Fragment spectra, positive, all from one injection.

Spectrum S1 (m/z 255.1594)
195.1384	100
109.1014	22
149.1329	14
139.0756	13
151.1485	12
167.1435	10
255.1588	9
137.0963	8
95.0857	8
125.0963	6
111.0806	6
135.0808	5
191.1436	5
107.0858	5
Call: The ion is C14H23O4+. Eluted at 642 s.
Annotated peaks: 95.0857 = C7H11+ (loss of C7H12O4); 107.0858 = C8H11+ (loss of C6H12O4); 109.1014 = C8H13+ (loss of C6H10O4); 111.0806 = C7H11O+ (loss of C7H12O3); 125.0963 = C8H13O+ (loss of C6H10O3); 135.0808 = C9H11O+ (loss of C5H12O3); 137.0963 = C9H13O+ (loss of C5H10O3); 139.0756 = C8H11O2+ (loss of C6H12O2); 149.1329 = C11H17+ (loss of C3H6O4); 151.1485 = C11H19+ (loss of C3H4O4); 167.1435 = C11H19O+ (loss of C3H4O3); 191.1436 = C13H19O+ (loss of CH2O2 + H2O); 195.1384 = C12H19O2+ (loss of C2H4O2); 255.1588 = C14H23O4+ precursor

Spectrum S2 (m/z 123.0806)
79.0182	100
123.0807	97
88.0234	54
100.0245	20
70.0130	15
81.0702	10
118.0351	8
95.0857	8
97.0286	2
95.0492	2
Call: C8H11O+; most likely C8H10O as [M+H]+. No structure assigned. Eluted at 643 s.
Annotated peaks: 79.0182 = C5H3O+ (loss of C3H8); 81.0702 = C6H9+ (loss of C2H2O); 95.0857 = C7H11+ (loss of CO); 123.0807 = C8H11O+ precursor

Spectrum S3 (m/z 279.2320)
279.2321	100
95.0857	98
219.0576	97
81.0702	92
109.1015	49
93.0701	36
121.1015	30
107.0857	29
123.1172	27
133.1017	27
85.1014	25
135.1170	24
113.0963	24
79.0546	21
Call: The ion is C18H31O2+. Eluted at 644 s.
Annotated peaks: 79.0546 = C6H7+; 81.0702 = C6H9+ (loss of C12H22O2); 85.1014 = C6H13+ (loss of C12H18O2); 93.0701 = C7H9+ (loss of C11H22O2); 95.0857 = C7H11+ (loss of C11H20O2); 107.0857 = C8H11+ (loss of C10H20O2); 109.1015 = C8H13+ (loss of C10H18O2); 113.0963 = C7H13O+ (loss of C11H18O); 121.1015 = C9H13+ (loss of C9H18O2); 123.1172 = C9H15+ (loss of C9H16O2); 133.1017 = C10H13+ (loss of C8H18O2); 135.1170 = C10H15+ (loss of C8H16O2); 279.2321 = C18H31O2+ precursor

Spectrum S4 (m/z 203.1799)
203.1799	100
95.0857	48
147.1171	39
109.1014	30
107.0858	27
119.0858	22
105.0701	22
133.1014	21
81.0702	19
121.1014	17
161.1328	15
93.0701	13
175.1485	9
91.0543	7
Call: The ion is C15H23+. Eluted at 645 s.
Annotated peaks: 81.0702 = C6H9+ (loss of C9H14); 91.0543 = C7H7+ (loss of C8H16); 93.0701 = C7H9+ (loss of C8H14); 95.0857 = C7H11+ (loss of C8H12); 105.0701 = C8H9+ (loss of C7H14); 107.0858 = C8H11+ (loss of C7H12); 109.1014 = C8H13+ (loss of C7H10); 119.0858 = C9H11+ (loss of C6H12); 121.1014 = C9H13+ (loss of C6H10); 133.1014 = C10H13+ (loss of C5H10); 147.1171 = C11H15+ (loss of C4H8); 161.1328 = C12H17+ (loss of C3H6); 175.1485 = C13H19+ (loss of C2H4); 203.1799 = C15H23+ precursor

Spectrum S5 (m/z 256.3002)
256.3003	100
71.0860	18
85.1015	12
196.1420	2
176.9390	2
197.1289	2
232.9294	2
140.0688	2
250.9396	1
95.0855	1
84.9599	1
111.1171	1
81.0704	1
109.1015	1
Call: The ion is C17H38N+. Class: Organonitrogen compounds. Eluted at 647 s.
Annotated peaks: 71.0860 = C5H11+ (loss of C12H27N); 85.1015 = C6H13+ (loss of C11H25N); 111.1171 = C8H15+ (loss of C9H23N); 256.3003 = C17H38N+ precursor

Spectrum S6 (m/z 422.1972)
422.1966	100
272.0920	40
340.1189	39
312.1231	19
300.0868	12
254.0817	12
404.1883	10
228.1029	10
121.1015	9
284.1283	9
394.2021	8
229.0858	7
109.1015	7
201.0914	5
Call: Best ion formula, uncertain: C25H28NO5+. Eluted at 649 s.
Annotated peaks: 109.1015 = C8H13+; 121.1015 = C9H13+; 201.0914 = C13H13O2+; 228.1029 = C14H14NO2+ (loss of C11H14O3); 229.0858 = C14H13O3+ (loss of C11H15NO2); 254.0817 = C15H12NO3+ (loss of C10H16O2); 272.0920 = C15H14NO4+ (loss of C10H14O); 284.1283 = C17H18NO3+ (loss of C8H10O2); 300.0868 = C16H14NO5+ (loss of C9H14); 312.1231 = C18H18NO4+ (loss of C7H10O); 340.1189 = C19H18NO5+ (loss of C6H10); 394.2021 = C24H28NO4+ (loss of CO); 404.1883 = C25H26NO4+ (loss of H2O); 422.1966 = C25H28NO5+ precursor

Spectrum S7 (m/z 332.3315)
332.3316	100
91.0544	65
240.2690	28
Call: Benzyl-dimethyl-tetradecylammonium, CCCCCCCCCCCCCC[N+](C)(C)Cc1ccccc1 or a close isomer (C23H42N, [M]+). Class: Benzene and substituted derivatives. Eluted at 650 s.
Chance of each structure for C23H42N [M]+: Benzyl-dimethyl-tetradecylammonium, CCCCCCCCCCCCCC[N+](C)(C)Cc1ccccc1: 0.97; other: 0.03
Annotated peaks: 91.0544 = C7H7+; 240.2690 = C16H34N+ (loss of C7H8); 332.3316 = C23H42N+ precursor

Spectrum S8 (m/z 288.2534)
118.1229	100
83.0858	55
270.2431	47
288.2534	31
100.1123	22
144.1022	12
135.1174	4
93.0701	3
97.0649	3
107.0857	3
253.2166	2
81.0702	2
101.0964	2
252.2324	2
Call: C16H34NO3+; most likely C16H33NO3 as [M+H]+. No structure assigned. Class: Fatty Acyls. Eluted at 652 s.
Annotated peaks: 83.0858 = C6H11+; 100.1123 = C6H14N+ (loss of C10H20O3); 118.1229 = C6H16NO+ (loss of C10H18O2); 144.1022 = C7H14NO2+ (loss of C9H20O); 270.2431 = C16H32NO2+ (loss of H2O); 288.2534 = C16H34NO3+ precursor

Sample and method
Source: Solanum lycopersicum
Acquired on: Q Exactive
Study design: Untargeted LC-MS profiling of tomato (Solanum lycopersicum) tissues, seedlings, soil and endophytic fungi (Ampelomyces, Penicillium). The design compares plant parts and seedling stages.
Sample: method: Scherzo column, positive ESI, Q Exactive; extract: moist swab (50% ethanol); material: Surface
Project: Tomato Endophyte Positive Mode
Tags: Tomato, Endophyte
MassIVE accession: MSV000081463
